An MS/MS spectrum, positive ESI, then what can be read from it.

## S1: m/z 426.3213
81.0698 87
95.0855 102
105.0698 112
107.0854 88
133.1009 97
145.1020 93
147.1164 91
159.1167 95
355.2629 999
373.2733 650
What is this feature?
Composition C24H44NO5+; not identified further. Likely class: Steroids and steroid derivatives. Estimated probability 1.00. Elutes at 5.9 min.
Annotated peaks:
  81.0698: C6H9+
  95.0855: C7H11+
  105.0698: C8H9+
  107.0854: C8H11+
  133.1009: C10H13+
  145.1020: C11H13+
  147.1164: C11H15+
  159.1167: C12H15+
  355.2629: C24H35O2+ loss of H9NO3
  373.2733: C24H37O3+ loss of 2 H2O + NH3

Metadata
Organism or sample type: Mus musculus
Acquired on: Q Exactive
Study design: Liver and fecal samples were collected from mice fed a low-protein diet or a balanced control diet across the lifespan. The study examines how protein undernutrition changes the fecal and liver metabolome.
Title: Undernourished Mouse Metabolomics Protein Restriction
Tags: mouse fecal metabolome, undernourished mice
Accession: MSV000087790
